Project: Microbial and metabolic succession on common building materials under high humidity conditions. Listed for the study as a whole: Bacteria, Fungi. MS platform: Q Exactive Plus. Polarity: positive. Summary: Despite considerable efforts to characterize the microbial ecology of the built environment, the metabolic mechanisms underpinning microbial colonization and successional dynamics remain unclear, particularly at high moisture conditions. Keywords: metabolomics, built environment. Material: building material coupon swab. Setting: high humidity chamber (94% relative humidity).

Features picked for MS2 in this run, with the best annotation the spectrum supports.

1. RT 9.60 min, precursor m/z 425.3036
67.055 33 C5H7+
69.070 45 C5H9+
81.070 100 C6H9+
83.086 28 C6H11+
95.086 74 C7H11+
97.101 14 C7H13+
107.086 33 C8H11+
109.102 36 C8H13+
121.101 31 C9H13+
123.117 28 C9H15+
153.054 26 C8H9O3+
171.117 11 C13H15+
229.160 25 C16H21O+
425.304 17 precursor
Annotation?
Composition C28H41O3+; not identified further.

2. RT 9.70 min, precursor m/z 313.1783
91.055 100 C7H7+
92.058 6
95.086 7 C7H11+
107.086 6 C8H11+
119.085 10 C9H11+
131.085 9 C10H11+
133.101 9 C10H13+
145.064 15 C10H9O+
145.101 6 C11H13+
149.023 46 C8H5O3+
227.143 8 C16H19O+
228.150 12 C16H20O+•
285.185 10 C19H25O2+
313.179 8 precursor
Annotation?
Composition C20H25O3+; not identified further.

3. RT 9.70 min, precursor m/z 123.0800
56.966 8
67.055 6 C5H7+
70.013 11
79.018 38 C5H3O+
79.055 8 C6H7+
81.070 37 C6H9+
88.024 18
90.020 4
95.050 11 C6H7O+
95.086 8 C7H11+
96.045 8
123.081 100 precursor
What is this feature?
C8H11O+; most likely C8H10O as [M+H]+. No structure assigned.

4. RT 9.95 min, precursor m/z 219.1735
88.049 4
89.060 10
95.086 4 C7H11+
123.080 7 C8H11O+
137.096 11 C9H13O+
149.096 19 C10H13O+
149.132 5 C11H17+
184.871 5
219.174 100 precursor
Best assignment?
Composition C15H23O+; not identified further.
Ranked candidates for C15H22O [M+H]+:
  20% Dehydrofukinone, CC(C)=C1CC2(C)C(=CC1=O)CCCC2C
  9% CC1CC(=O)C=C2CC3C(CC21C)C3(C)C
  6% CC1(C)CCCC2(C)C(C3CC3)=CC(=O)C12
  65% other

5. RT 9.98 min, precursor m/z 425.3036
57.071 16 C4H9+
69.070 100 C5H9+
81.070 19 C6H9+
83.086 48 C6H11+
95.086 21 C7H11+
111.080 29 C7H11O+
121.065 18 C8H9O+
157.101 13 C12H13+
223.148 18 C17H19+
265.159 19 C19H21O+
283.169 18 C19H23O2+
389.283 12 C28H37O+
407.293 24 C28H39O2+
425.306 22 precursor
Which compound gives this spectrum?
Composition C28H41O3+; not identified further.
